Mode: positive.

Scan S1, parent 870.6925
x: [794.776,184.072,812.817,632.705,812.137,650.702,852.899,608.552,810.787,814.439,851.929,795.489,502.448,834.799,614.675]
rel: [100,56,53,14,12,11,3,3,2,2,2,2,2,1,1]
assignment: [null,"C5H15NO4P+",null,"C44H90N+",null,null,null,null,null,null,null,null,null,null,null]
Best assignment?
[M+H]+ of PC 42:2, C50H96NO8P (rule-based lipid annotation). Sum composition; the individual chains are not resolved. tR 1465 s.

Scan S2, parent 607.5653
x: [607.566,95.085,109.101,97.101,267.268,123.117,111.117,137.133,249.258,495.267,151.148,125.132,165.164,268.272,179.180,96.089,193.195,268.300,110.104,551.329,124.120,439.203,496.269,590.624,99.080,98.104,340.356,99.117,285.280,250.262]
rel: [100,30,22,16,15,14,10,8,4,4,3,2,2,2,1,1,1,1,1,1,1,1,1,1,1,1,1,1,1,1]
assignment: ["C39H75O4+ (precursor)","C7H11+","C8H13+","C7H13+","C18H35O+","C9H15+","C8H15+","C10H17+","C18H33+",null,"C11H19+","C9H17+","C12H21+",null,null,null,null,null,null,null,null,null,null,null,null,null,null,null,null,null]
Which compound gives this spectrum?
Ion formula C39H75O4+; adduct and structure open. Class: Glycerolipids. (p = 1.00). tR 1502 s.

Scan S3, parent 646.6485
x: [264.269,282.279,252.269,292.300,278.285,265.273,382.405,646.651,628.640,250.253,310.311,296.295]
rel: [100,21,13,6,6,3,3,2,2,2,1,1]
assignment: ["C18H34N+","C18H36NO+","C17H34N+","C20H38N+","C19H36N+",null,null,"C43H84NO2+ (precursor)",null,null,null,null]
Identity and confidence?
Fragments are those of a ceramide. Mass fits Cer 18:1;O2/25:0, C43H85NO3, as [M+H-H2O]+. tR 1542 s.

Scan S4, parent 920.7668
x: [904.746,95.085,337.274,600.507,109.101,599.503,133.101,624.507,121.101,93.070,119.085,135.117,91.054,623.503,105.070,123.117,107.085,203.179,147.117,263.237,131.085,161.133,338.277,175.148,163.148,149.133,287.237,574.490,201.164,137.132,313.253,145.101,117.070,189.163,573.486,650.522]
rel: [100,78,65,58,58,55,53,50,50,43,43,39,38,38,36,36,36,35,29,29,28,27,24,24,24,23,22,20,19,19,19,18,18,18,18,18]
assignment: [null,"C7H11+","C21H37O3+",null,"C8H13+","C39H67O4+","C10H13+",null,"C9H13+","C7H9+","C9H11+","C10H15+","C7H7+","C41H67O4+","C8H9+","C9H15+","C8H11+","C15H23+","C11H15+","C18H31O+","C10H11+","C12H17+",null,"C13H19+","C12H19+","C11H17+","C20H31O+",null,"C15H21+","C10H17+","C22H33O+","C11H13+","C9H9+","C14H21+","C37H65O4+",null]
Annotation?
Lipid: TG 56:8 (C59H98O6, [M+NH4]+). Only the total of carbons and double bonds is known. tR 1599 s.

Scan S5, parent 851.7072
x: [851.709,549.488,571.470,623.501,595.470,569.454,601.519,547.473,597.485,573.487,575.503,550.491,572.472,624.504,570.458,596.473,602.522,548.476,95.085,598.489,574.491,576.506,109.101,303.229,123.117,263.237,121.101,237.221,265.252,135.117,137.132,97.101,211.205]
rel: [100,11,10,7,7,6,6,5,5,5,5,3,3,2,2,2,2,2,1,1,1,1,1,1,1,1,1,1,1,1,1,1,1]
assignment: ["C53H96NaO6+ (precursor)","C35H65O4+",null,"C39H68NaO4+","C37H64NaO4+",null,"C39H69O4+","C35H63O4+",null,"C37H65O4+","C37H67O4+",null,null,null,null,null,null,null,"C7H11+",null,null,null,"C8H13+","C18H32NaO2+","C9H15+","C18H31O+","C9H13+","C16H29O+","C18H33O+","C10H15+","C10H17+","C7H13+","C14H27O+"]
Which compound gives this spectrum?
Ion C53H96NaO6+, likely [M+Na]+ of C53H96O6; structure open. Class: Glycerolipids. (p = 0.93). tR 1635 s.

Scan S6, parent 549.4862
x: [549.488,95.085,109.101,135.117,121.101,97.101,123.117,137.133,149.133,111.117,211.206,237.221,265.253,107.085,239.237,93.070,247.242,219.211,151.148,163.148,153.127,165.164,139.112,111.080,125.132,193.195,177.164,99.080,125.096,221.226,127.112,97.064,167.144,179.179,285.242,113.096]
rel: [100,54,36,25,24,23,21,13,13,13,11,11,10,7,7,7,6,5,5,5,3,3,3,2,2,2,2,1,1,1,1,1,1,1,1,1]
assignment: ["C35H65O4+ (precursor)","C7H11+","C8H13+","C10H15+","C9H13+","C7H13+","C9H15+","C10H17+","C11H17+","C8H15+","C14H27O+","C16H29O+","C18H33O+","C8H11+","C16H31O+","C7H9+","C18H31+","C16H27+","C11H19+","C12H19+","C10H17O+","C12H21+","C9H15O+",null,null,null,null,null,null,null,null,null,null,null,null,null]
What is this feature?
Ion formula C35H65O4+; adduct and structure open. (p = 0.99). tR 1662 s.

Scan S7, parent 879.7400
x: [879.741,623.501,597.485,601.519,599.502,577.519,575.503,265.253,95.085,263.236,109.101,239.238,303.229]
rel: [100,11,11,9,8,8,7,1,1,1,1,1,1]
assignment: ["C55H100NaO6+ (precursor)","C39H68NaO4+",null,"C39H69O4+",null,"C37H69O4+","C37H67O4+","C18H33O+","C7H11+","C18H31O+","C8H13+","C16H31O+","C18H32NaO2+"]
Best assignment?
Ion C55H100NaO6+, likely [M+Na]+ of C55H100O6; structure open. Class: Glycerolipids. (p = 0.98). tR 1666 s.

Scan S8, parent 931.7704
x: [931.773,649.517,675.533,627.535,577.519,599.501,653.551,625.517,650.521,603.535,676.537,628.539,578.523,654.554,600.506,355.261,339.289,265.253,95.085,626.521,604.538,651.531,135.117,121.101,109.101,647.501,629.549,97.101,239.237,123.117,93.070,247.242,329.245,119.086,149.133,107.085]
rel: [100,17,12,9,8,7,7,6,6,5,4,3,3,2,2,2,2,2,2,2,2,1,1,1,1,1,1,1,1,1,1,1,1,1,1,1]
assignment: ["C59H104NaO6+ (precursor)",null,"C43H72NaO4+","C41H71O4+","C37H69O4+",null,"C43H73O4+",null,null,"C39H71O4+",null,null,null,null,null,"C22H36NaO2+","C21H39O3+","C18H33O+","C7H11+",null,null,"C41H72NaO4+","C10H15+","C9H13+","C8H13+","C41H68NaO4+",null,"C7H13+","C16H31O+","C9H15+","C7H9+",null,null,null,null,null]
Best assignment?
Ion C59H104NaO6+, likely [M+Na]+ of C59H104O6; structure open. Class: Glycerolipids. (p = 0.96). tR 1680 s.

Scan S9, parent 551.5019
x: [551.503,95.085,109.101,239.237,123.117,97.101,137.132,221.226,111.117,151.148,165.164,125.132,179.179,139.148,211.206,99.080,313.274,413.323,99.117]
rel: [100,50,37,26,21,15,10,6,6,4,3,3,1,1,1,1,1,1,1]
assignment: ["C35H67O4+ (precursor)","C7H11+","C8H13+","C16H31O+","C9H15+","C7H13+","C10H17+","C16H29+","C8H15+","C11H19+","C12H21+","C9H17+",null,null,null,null,null,null,null]
Annotation?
Ion formula C35H67O4+; adduct and structure open. (p = 1.00). tR 1694 s.

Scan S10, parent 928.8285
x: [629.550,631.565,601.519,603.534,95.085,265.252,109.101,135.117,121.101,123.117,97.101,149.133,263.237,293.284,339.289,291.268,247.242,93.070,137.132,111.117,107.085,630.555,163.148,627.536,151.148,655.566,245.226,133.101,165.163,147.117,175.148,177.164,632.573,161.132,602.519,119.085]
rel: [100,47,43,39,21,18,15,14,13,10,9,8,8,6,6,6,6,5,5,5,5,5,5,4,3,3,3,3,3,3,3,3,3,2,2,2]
assignment: ["C41H73O4+","C41H75O4+","C39H69O4+","C39H71O4+","C7H11+","C18H33O+","C8H13+","C10H15+","C9H13+","C9H15+","C7H13+","C11H17+","C18H31O+","C20H37O+","C21H39O3+","C20H35O+","C18H31+","C7H9+","C10H17+","C8H15+","C8H11+",null,"C12H19+","C41H71O4+",null,null,null,null,null,null,null,null,null,null,null,null]
Identity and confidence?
Level 3: TG 56:4 | C59H106O6 | [M+NH4]+. tR 1695 s.

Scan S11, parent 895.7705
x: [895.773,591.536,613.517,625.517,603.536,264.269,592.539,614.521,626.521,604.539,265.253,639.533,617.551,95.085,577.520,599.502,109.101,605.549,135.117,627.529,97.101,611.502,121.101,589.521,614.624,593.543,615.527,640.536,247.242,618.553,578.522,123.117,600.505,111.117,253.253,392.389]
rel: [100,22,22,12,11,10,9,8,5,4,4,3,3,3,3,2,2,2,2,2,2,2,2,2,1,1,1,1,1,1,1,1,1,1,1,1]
assignment: ["C56H104NaO6+ (precursor)","C38H71O4+",null,"C39H70NaO4+","C39H71O4+",null,null,null,null,null,null,"C40H72NaO4+","C40H73O4+","C7H11+","C37H69O4+",null,"C8H13+",null,"C10H15+","C39H72NaO4+","C7H13+",null,"C9H13+",null,null,null,null,null,"C18H31+",null,null,"C9H15+",null,"C8H15+",null,null]
What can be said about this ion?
Ion C56H104NaO6+, likely [M+Na]+ of C56H104O6; structure open. Class: Glycerolipids. (p = 0.99). tR 1709 s.

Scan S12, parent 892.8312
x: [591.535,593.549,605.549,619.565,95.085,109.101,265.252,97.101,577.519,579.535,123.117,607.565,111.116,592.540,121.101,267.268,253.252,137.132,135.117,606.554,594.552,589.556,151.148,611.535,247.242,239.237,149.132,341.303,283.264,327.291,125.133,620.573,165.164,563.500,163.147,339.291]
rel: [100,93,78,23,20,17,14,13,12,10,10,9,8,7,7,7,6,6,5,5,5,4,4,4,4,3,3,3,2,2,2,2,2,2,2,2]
assignment: ["C38H71O4+","C38H73O4+","C39H73O4+","C40H75O4+","C7H11+","C8H13+","C18H33O+","C7H13+","C37H69O4+","C37H71O4+","C9H15+","C39H75O4+","C8H15+",null,"C9H13+","C18H35O+","C17H33O+","C10H17+","C10H15+",null,null,"C39H73O3+",null,null,null,null,null,null,null,null,null,null,null,null,null,null]
What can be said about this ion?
[M+NH4]+ of TG 53:1, C56H106O6 (rule-based lipid annotation). Only the total of carbons and double bonds is known. tR 1750 s.

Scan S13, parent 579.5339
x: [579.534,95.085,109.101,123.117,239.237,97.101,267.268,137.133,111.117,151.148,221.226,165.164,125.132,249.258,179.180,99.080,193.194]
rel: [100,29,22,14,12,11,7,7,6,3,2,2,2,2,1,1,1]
assignment: ["C37H71O4+ (precursor)","C7H11+","C8H13+","C9H15+","C16H31O+","C7H13+","C18H35O+","C10H17+","C8H15+","C11H19+","C16H29+","C12H21+","C9H17+","C18H33+",null,null,null]
What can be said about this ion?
Ion formula C37H71O4+; adduct and structure open. (p = 1.00). tR 1778 s.

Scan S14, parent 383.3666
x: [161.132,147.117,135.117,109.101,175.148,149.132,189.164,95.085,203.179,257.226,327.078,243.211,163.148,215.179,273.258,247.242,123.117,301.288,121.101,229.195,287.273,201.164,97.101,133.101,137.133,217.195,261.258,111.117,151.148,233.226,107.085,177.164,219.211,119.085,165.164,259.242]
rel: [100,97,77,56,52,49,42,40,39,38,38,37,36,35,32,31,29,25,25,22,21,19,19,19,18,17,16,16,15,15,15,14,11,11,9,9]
assignment: ["C12H17+","C11H15+","C10H15+","C8H13+","C13H19+","C11H17+","C14H21+","C7H11+","C15H23+","C19H29+",null,"C18H27+","C12H19+","C16H23+","C20H33+","C18H31+","C9H15+","C22H37+ (C6H10 lost)","C9H13+","C17H25+","C21H35+ (C7H12 lost)","C15H21+","C7H13+","C10H13+","C10H17+","C16H25+","C19H33+","C8H15+","C11H19+","C17H29+","C8H11+","C13H21+","C16H27+","C9H11+","C12H21+","C19H31+"]
What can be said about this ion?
Ion formula C28H47+; adduct and structure open. Class: Steroids and steroid derivatives. (p = 1.00). tR 1782 s.
Chance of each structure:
- Campesterol, CC(C)C(C)CCC(C)C1CCC2C3CC=C4CC(O)CCC4(C)C3CCC12C as [M+H-H2O]+, p=0.26
- 6alpha-hydroxycampestanol, CC(C)C(C)CCC(C)C1CCC2C3CC(O)C4CC(O)CCC4(C)C3CCC12C as [M+H-2H2O]+, p=0.04
- other, p=0.70

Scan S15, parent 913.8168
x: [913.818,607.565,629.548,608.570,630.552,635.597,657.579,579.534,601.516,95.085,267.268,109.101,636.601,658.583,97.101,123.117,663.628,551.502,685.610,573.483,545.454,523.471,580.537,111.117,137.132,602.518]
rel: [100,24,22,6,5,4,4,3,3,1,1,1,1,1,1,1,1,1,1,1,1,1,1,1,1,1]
assignment: ["C57H110NaO6+ (precursor)","C39H75O4+","C39H74NaO4+",null,null,"C41H79O4+","C41H78NaO4+","C37H71O4+","C37H70NaO4+","C7H11+","C18H35O+","C8H13+",null,null,null,null,null,null,null,null,null,null,null,null,null,null]
Identity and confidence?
Ion C57H110NaO6+, likely [M+Na]+ of C57H110O6; structure open. Class: Glycerolipids. (p = 0.96). tR 1827 s.

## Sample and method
Species: Homo sapiens
Mass spectrometer: LTQ Velos ETD
Material: blood plasma
Method: LC-MS/MS lipidomics, positive mode
Data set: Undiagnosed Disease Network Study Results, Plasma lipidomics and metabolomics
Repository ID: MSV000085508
